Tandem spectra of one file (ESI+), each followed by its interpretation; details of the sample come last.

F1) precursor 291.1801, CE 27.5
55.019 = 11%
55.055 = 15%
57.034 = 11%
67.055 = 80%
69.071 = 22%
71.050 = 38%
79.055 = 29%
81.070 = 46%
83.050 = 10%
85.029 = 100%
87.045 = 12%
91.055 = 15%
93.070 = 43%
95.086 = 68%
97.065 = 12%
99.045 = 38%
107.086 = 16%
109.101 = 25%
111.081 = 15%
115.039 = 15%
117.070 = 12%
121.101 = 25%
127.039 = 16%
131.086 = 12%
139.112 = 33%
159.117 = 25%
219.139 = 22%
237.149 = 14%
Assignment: Likely formula C14H26O6 ([M+H]+, ion C14H27O6+).
Assigned peaks: 55.019 C3H3O+; 55.055 C4H7+; 57.034 C3H5O+; 67.055 C5H7+; 69.071 C5H9+; 71.050 C4H7O+; 79.055 C6H7+; 81.070 C6H9+; 83.050 C5H7O+; 85.029 C4H5O2+; 87.045 C4H7O2+; 91.055 C7H7+; 93.070 C7H9+; 95.086 C7H11+; 97.065 C6H9O+; 99.045 C5H7O2+; 107.086 C8H11+; 109.101 C8H13+; 111.081 C7H11O+; 115.039 C5H7O3+; 117.070 C9H9+; 121.101 C9H13+; 127.039 C6H7O3+; 131.086 C10H11+; 139.112 C9H15O+; 159.117 C12H15+; 219.139 C14H19O2+ (loss of H8O4); 237.149 C14H21O3+ (loss of 3 H2O)

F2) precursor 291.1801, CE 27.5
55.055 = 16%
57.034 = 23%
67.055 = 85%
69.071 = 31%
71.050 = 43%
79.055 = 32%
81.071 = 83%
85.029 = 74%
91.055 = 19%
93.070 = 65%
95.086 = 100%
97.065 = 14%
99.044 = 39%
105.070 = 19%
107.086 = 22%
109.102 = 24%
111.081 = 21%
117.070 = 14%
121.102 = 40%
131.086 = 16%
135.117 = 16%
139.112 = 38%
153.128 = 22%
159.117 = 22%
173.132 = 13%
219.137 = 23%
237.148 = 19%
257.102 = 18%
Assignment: Likely formula C14H26O6 ([M+H]+, ion C14H27O6+).
Assigned peaks: 55.055 C4H7+; 57.034 C3H5O+; 67.055 C5H7+; 69.071 C5H9+; 71.050 C4H7O+; 79.055 C6H7+; 81.071 C6H9+; 85.029 C4H5O2+; 91.055 C7H7+; 93.070 C7H9+; 95.086 C7H11+; 97.065 C6H9O+; 99.044 C5H7O2+; 105.070 C8H9+; 107.086 C8H11+; 109.102 C8H13+; 111.081 C7H11O+; 117.070 C9H9+; 121.102 C9H13+; 131.086 C10H11+; 135.117 C10H15+; 139.112 C9H15O+; 153.128 C10H17O+; 159.117 C12H15+; 173.132 C13H17+; 219.137 C14H19O2+ (loss of H8O4); 237.148 C14H21O3+ (loss of 3 H2O)

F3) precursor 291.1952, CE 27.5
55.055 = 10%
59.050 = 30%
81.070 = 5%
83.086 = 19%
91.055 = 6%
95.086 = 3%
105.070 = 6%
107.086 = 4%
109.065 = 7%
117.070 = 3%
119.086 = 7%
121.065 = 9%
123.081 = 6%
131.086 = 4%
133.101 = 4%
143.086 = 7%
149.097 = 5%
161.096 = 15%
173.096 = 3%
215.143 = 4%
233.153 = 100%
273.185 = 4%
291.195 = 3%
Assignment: Ion formula C18H27O3+; adduct and structure open.
Assigned peaks: 55.055 C4H7+; 59.050 C3H7O+; 81.070 C6H9+; 83.086 C6H11+; 91.055 C7H7+; 105.070 C8H9+; 107.086 C8H11+; 109.065 C7H9O+; 119.086 C9H11+; 121.065 C8H9O+; 123.081 C8H11O+; 143.086 C11H11+; 149.097 C10H13O+; 161.096 C11H13O+; 233.153 C15H21O2+ (loss of C3H6O); 291.195 C18H27O3+ (precursor)

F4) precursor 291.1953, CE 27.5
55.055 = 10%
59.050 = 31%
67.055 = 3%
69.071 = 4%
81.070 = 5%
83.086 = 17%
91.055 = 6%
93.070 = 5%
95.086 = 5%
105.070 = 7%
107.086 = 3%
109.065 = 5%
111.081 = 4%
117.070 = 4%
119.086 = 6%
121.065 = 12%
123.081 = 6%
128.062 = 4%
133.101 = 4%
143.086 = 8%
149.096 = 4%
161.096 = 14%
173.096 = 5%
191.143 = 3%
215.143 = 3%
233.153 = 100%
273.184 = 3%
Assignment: Ion formula C18H27O3+; adduct and structure open.
Assigned peaks: 55.055 C4H7+; 59.050 C3H7O+; 81.070 C6H9+; 83.086 C6H11+; 91.055 C7H7+; 93.070 C7H9+; 95.086 C7H11+; 105.070 C8H9+; 109.065 C7H9O+; 111.081 C7H11O+; 119.086 C9H11+; 121.065 C8H9O+; 123.081 C8H11O+; 133.101 C10H13+; 143.086 C11H11+; 149.096 C10H13O+; 161.096 C11H13O+; 173.096 C12H13O+; 233.153 C15H21O2+ (loss of C3H6O)

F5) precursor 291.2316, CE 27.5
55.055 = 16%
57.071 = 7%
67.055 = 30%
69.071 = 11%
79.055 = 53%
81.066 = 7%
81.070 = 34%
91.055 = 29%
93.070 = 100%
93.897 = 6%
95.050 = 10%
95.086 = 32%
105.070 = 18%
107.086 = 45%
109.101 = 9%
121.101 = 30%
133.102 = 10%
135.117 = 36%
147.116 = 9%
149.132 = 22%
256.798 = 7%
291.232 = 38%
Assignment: Ion formula C19H31O2+; adduct and structure open.
Assigned peaks: 55.055 C4H7+; 57.071 C4H9+; 67.055 C5H7+; 69.071 C5H9+; 79.055 C6H7+; 81.070 C6H9+; 91.055 C7H7+; 93.070 C7H9+; 95.050 C6H7O+; 95.086 C7H11+; 105.070 C8H9+; 107.086 C8H11+; 109.101 C8H13+; 121.101 C9H13+; 133.102 C10H13+; 135.117 C10H15+; 147.116 C11H15+; 149.132 C11H17+; 291.232 C19H31O2+ (precursor)

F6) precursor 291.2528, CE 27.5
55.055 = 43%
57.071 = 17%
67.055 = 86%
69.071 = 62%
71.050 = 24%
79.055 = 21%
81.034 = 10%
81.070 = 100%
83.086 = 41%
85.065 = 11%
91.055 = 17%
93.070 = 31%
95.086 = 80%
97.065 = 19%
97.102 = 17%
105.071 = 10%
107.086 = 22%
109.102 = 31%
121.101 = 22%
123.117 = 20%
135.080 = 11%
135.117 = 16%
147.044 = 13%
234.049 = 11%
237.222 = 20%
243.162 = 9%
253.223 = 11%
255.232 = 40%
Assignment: Likely formula C16H34O4 ([M+H]+, ion C16H35O4+).
Assigned peaks: 55.055 C4H7+; 57.071 C4H9+; 67.055 C5H7+; 69.071 C5H9+; 71.050 C4H7O+; 79.055 C6H7+; 81.034 C5H5O+; 81.070 C6H9+; 83.086 C6H11+; 85.065 C5H9O+; 91.055 C7H7+; 93.070 C7H9+; 95.086 C7H11+; 97.065 C6H9O+; 97.102 C7H13+; 105.071 C8H9+; 107.086 C8H11+; 109.102 C8H13+; 121.101 C9H13+; 123.117 C9H15+; 135.117 C10H15+; 237.222 C16H29O+ (loss of 3 H2O); 255.232 C16H31O2+ (loss of 2 H2O)

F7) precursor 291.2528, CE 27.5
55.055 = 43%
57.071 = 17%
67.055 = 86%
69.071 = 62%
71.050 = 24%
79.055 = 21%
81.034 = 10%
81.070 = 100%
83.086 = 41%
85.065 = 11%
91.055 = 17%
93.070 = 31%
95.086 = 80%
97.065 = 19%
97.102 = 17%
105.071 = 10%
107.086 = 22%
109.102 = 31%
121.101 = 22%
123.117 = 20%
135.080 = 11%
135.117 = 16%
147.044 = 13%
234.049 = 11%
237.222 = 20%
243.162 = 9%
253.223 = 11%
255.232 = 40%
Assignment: Likely formula C16H34O4 ([M+H]+, ion C16H35O4+).
Assigned peaks: 55.055 C4H7+; 57.071 C4H9+; 67.055 C5H7+; 69.071 C5H9+; 71.050 C4H7O+; 79.055 C6H7+; 81.034 C5H5O+; 81.070 C6H9+; 83.086 C6H11+; 85.065 C5H9O+; 91.055 C7H7+; 93.070 C7H9+; 95.086 C7H11+; 97.065 C6H9O+; 97.102 C7H13+; 105.071 C8H9+; 107.086 C8H11+; 109.102 C8H13+; 121.101 C9H13+; 123.117 C9H15+; 135.117 C10H15+; 237.222 C16H29O+ (loss of 3 H2O); 255.232 C16H31O2+ (loss of 2 H2O)

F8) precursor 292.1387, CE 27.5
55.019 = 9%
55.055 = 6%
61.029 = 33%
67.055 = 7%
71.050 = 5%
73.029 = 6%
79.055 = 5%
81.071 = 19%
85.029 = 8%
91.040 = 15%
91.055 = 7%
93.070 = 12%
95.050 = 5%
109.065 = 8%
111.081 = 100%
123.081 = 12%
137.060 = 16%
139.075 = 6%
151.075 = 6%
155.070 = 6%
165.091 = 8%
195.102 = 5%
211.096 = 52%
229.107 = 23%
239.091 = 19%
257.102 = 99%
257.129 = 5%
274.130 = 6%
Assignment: Likely formula C12H18O7 ([M+NH4]+, ion C12H22NO7+).
Assigned peaks: 55.019 C3H3O+; 55.055 C4H7+; 61.029 C2H5O2+; 67.055 C5H7+; 71.050 C4H7O+; 73.029 C3H5O2+; 79.055 C6H7+; 81.071 C6H9+; 85.029 C4H5O2+; 91.040 C3H7O3+; 91.055 C7H7+; 93.070 C7H9+; 95.050 C6H7O+; 109.065 C7H9O+; 111.081 C7H11O+; 123.081 C8H11O+; 137.060 C8H9O2+; 139.075 C8H11O2+; 151.075 C9H11O2+; 155.070 C8H11O3+; 165.091 C10H13O2+; 195.102 C11H15O3+ (loss of CH7NO4); 211.096 C11H15O4+ (loss of CH7NO3); 229.107 C11H17O5+ (loss of CH5NO2); 239.091 C12H15O5+ (loss of 2 H2O + NH3); 257.102 C12H17O6+ (loss of H2O + NH3); 274.130 C12H20NO6+ (loss of H2O)

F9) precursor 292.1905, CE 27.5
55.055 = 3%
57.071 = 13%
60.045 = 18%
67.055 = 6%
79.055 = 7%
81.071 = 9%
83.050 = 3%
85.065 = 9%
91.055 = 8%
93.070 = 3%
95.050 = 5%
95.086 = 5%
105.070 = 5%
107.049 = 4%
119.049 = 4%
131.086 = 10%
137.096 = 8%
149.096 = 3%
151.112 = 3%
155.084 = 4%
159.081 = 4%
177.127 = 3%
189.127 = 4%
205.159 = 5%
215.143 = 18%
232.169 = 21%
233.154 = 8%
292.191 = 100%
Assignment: Ion formula C17H26NO3+; adduct and structure open.
Assigned peaks: 55.055 C4H7+; 57.071 C4H9+; 60.045 C2H6NO+; 67.055 C5H7+; 79.055 C6H7+; 81.071 C6H9+; 83.050 C5H7O+; 85.065 C5H9O+; 91.055 C7H7+; 93.070 C7H9+; 95.050 C6H7O+; 95.086 C7H11+; 105.070 C8H9+; 107.049 C7H7O+; 119.049 C8H7O+; 131.086 C10H11+; 137.096 C9H13O+; 149.096 C10H13O+; 151.112 C10H15O+; 159.081 C11H11O+; 177.127 C12H17O+; 205.159 C14H21O+ (loss of C3H5NO2); 215.143 C15H19O+ (loss of C2H7NO2); 232.169 C15H22NO+ (loss of C2H4O2); 233.154 C15H21O2+ (loss of C2H5NO); 292.191 C17H26NO3+ (precursor)

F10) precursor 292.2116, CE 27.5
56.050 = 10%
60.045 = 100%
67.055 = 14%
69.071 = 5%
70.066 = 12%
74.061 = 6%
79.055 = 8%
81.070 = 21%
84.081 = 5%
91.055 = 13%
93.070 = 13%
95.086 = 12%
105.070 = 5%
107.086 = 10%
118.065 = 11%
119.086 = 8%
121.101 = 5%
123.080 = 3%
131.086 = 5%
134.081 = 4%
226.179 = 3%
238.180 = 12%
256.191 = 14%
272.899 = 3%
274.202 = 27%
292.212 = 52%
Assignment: Likely formula C14H29NO5 ([M+H]+, ion C14H30NO5+).
Assigned peaks: 56.050 C3H6N+; 60.045 C2H6NO+; 67.055 C5H7+; 69.071 C5H9+; 70.066 C4H8N+; 74.061 C3H8NO+; 79.055 C6H7+; 81.070 C6H9+; 84.081 C5H10N+; 91.055 C7H7+; 93.070 C7H9+; 95.086 C7H11+; 105.070 C8H9+; 107.086 C8H11+; 118.065 C8H8N+; 119.086 C9H11+; 121.101 C9H13+; 131.086 C10H11+; 134.081 C5H12NO3+; 238.180 C14H24NO2+ (loss of 3 H2O); 256.191 C14H26NO3+ (loss of 2 H2O); 274.202 C14H28NO4+ (loss of H2O); 292.212 C14H30NO5+ (precursor)

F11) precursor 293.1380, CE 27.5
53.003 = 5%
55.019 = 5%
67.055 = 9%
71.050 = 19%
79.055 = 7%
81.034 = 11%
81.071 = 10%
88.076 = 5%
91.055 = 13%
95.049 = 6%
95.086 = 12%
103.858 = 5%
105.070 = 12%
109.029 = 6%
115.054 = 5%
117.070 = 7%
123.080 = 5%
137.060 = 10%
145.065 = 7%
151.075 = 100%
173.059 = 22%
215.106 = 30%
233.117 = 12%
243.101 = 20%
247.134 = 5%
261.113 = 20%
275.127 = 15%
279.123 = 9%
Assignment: Likely formula C16H20O5 ([M+H]+, ion C16H21O5+).
Assigned peaks: 53.003 C3HO+; 55.019 C3H3O+; 67.055 C5H7+; 71.050 C4H7O+; 79.055 C6H7+; 81.034 C5H5O+; 81.071 C6H9+; 91.055 C7H7+; 95.049 C6H7O+; 95.086 C7H11+; 105.070 C8H9+; 109.029 C6H5O2+; 115.054 C9H7+; 117.070 C9H9+; 123.080 C8H11O+; 137.060 C8H9O2+; 145.065 C10H9O+; 151.075 C9H11O2+; 173.059 C11H9O2+; 215.106 C14H15O2+ (loss of C2H6O3); 233.117 C14H17O3+ (loss of C2H4O2); 243.101 C15H15O3+ (loss of CH6O2); 247.134 C15H19O3+ (loss of CH2O2); 261.113 C15H17O4+ (loss of CH4O); 275.127 C16H19O4+ (loss of H2O); 279.123 C15H19O5+ (loss of CH2)

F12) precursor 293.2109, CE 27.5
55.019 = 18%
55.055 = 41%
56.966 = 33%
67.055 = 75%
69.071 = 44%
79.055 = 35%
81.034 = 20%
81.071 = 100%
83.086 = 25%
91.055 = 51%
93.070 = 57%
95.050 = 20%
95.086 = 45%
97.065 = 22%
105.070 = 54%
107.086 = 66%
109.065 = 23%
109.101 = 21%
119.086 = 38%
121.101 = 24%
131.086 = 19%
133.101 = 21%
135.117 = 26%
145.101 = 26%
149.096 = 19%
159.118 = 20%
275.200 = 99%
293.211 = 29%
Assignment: Ion formula C18H29O3+; adduct and structure open.
Assigned peaks: 55.019 C3H3O+; 55.055 C4H7+; 67.055 C5H7+; 69.071 C5H9+; 79.055 C6H7+; 81.034 C5H5O+; 81.071 C6H9+; 83.086 C6H11+; 91.055 C7H7+; 93.070 C7H9+; 95.050 C6H7O+; 95.086 C7H11+; 97.065 C6H9O+; 105.070 C8H9+; 107.086 C8H11+; 109.065 C7H9O+; 109.101 C8H13+; 119.086 C9H11+; 121.101 C9H13+; 131.086 C10H11+; 133.101 C10H13+; 135.117 C10H15+; 145.101 C11H13+; 149.096 C10H13O+; 159.118 C12H15+; 275.200 C18H27O2+ (loss of H2O); 293.211 C18H29O3+ (precursor)

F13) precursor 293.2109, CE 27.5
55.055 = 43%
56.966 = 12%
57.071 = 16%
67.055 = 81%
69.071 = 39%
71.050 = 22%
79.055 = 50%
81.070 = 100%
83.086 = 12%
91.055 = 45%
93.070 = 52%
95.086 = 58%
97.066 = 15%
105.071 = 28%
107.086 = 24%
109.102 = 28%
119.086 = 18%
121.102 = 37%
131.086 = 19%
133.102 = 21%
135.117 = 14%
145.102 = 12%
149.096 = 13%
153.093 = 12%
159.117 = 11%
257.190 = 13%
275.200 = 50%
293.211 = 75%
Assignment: Ion formula C18H29O3+; adduct and structure open.
Assigned peaks: 55.055 C4H7+; 57.071 C4H9+; 67.055 C5H7+; 69.071 C5H9+; 71.050 C4H7O+; 79.055 C6H7+; 81.070 C6H9+; 83.086 C6H11+; 91.055 C7H7+; 93.070 C7H9+; 95.086 C7H11+; 97.066 C6H9O+; 105.071 C8H9+; 107.086 C8H11+; 109.102 C8H13+; 119.086 C9H11+; 121.102 C9H13+; 131.086 C10H11+; 133.102 C10H13+; 135.117 C10H15+; 145.102 C11H13+; 149.096 C10H13O+; 159.117 C12H15+; 257.190 C18H25O+ (loss of 2 H2O); 293.211 C18H29O3+ (precursor)

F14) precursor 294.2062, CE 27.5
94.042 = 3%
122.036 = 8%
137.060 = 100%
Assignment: Ion formula C17H28NO3+; adduct and structure open.
Assigned peaks: 137.060 C8H9O2+

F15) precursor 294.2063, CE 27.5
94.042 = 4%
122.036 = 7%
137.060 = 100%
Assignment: Ion formula C17H28NO3+; adduct and structure open. Likely class: Phenols.
Assigned peaks: 137.060 C8H9O2+

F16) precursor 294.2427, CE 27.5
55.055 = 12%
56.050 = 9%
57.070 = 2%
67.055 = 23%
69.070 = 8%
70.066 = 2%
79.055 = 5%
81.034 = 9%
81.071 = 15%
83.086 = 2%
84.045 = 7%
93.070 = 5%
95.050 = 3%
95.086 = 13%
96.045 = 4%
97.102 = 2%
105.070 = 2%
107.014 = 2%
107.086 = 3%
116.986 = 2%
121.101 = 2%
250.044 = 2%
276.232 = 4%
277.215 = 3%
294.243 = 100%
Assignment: Ion formula C18H32NO2+; adduct and structure open.
Assigned peaks: 55.055 C4H7+; 56.050 C3H6N+; 57.070 C4H9+; 67.055 C5H7+; 69.070 C5H9+; 70.066 C4H8N+; 79.055 C6H7+; 81.034 C5H5O+; 81.071 C6H9+; 83.086 C6H11+; 84.045 C4H6NO+; 93.070 C7H9+; 95.050 C6H7O+; 95.086 C7H11+; 96.045 C5H6NO+; 97.102 C7H13+; 105.070 C8H9+; 107.086 C8H11+; 121.101 C9H13+; 276.232 C18H30NO+ (loss of H2O); 294.243 C18H32NO2+ (precursor)

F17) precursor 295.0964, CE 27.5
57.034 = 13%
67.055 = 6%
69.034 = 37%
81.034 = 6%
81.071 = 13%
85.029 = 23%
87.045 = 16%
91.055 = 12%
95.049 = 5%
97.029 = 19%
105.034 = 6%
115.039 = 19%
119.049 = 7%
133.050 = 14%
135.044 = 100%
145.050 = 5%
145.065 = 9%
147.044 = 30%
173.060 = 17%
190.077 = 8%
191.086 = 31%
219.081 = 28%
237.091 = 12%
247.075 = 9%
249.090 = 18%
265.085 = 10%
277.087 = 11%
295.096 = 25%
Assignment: Ion formula C18H15O4+; adduct and structure open.
Assigned peaks: 57.034 C3H5O+; 67.055 C5H7+; 69.034 C4H5O+; 81.034 C5H5O+; 81.071 C6H9+; 85.029 C4H5O2+; 87.045 C4H7O2+; 91.055 C7H7+; 95.049 C6H7O+; 97.029 C5H5O2+; 105.034 C7H5O+; 115.039 C5H7O3+; 119.049 C8H7O+; 135.044 C8H7O2+; 145.050 C6H9O4+; 145.065 C10H9O+; 147.044 C9H7O2+; 173.060 C11H9O2+; 191.086 C15H11+; 219.081 C16H11O+ (loss of C2H4O3); 237.091 C16H13O2+ (loss of C2H2O2); 247.075 C17H11O2+ (loss of CH4O2); 249.090 C17H13O2+ (loss of CH2O2); 277.087 C18H13O3+ (loss of H2O); 295.096 C18H15O4+ (precursor)

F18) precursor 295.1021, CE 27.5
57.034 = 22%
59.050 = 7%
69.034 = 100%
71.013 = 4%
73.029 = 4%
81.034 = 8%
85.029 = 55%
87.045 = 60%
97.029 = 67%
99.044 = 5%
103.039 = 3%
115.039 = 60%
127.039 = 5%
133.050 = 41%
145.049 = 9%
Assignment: Ion formula C11H19O9+; adduct and structure open.
Assigned peaks: 57.034 C3H5O+; 59.050 C3H7O+; 69.034 C4H5O+; 81.034 C5H5O+; 85.029 C4H5O2+; 87.045 C4H7O2+; 97.029 C5H5O2+; 99.044 C5H7O2+; 115.039 C5H7O3+; 127.039 C6H7O3+; 133.050 C5H9O4+; 145.049 C6H9O4+

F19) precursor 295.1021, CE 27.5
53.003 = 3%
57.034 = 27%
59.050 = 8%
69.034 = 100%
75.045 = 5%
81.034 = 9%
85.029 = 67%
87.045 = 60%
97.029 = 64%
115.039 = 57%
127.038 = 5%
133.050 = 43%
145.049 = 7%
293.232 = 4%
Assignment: Ion formula C11H19O9+; adduct and structure open.
Assigned peaks: 57.034 C3H5O+; 59.050 C3H7O+; 69.034 C4H5O+; 75.045 C3H7O2+; 81.034 C5H5O+; 85.029 C4H5O2+; 87.045 C4H7O2+; 97.029 C5H5O2+; 115.039 C5H7O3+; 127.038 C6H7O3+; 133.050 C5H9O4+; 145.049 C6H9O4+

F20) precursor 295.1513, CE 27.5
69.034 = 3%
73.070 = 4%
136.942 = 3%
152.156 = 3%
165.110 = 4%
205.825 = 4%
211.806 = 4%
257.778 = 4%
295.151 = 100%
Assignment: Not annotated.

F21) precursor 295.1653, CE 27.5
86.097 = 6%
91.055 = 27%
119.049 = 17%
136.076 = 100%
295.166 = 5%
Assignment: H-Tyr-Leu-OH, CC(C)CC(NC(=O)C(N)Cc1ccc(O)cc1)C(=O)O or a close isomer (C15H22N2O4, [M+H]+).
Assigned peaks: 86.097 C5H12N+; 91.055 C7H7+; 119.049 C8H7O+; 136.076 C8H10NO+; 295.166 C15H23N2O4+ (precursor)
Possible structures for C15H22N2O4 [M+H]+ (probability): H-Tyr-Leu-OH, CC(C)CC(NC(=O)C(N)Cc1ccc(O)cc1)C(=O)O, p=0.40; H-Tyr-Ile-OH, CCC(C)C(NC(=O)C(N)Cc1ccc(O)cc1)C(=O)O, p=0.09; something else, p=0.51

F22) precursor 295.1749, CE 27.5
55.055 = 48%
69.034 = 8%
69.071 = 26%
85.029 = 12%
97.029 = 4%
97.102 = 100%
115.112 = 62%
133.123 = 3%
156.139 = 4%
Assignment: Likely formula C13H26O7 ([M+H]+, ion C13H27O7+).
Assigned peaks: 55.055 C4H7+; 69.034 C4H5O+; 69.071 C5H9+; 85.029 C4H5O2+; 97.029 C5H5O2+; 97.102 C7H13+; 115.112 C7H15O+

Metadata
Organism listed for the study: Ginkgo biloba
Acquired on: Q Exactive
Study: Reference metabolome of Ginkgo biloba, several tissues, redundant spectra removed
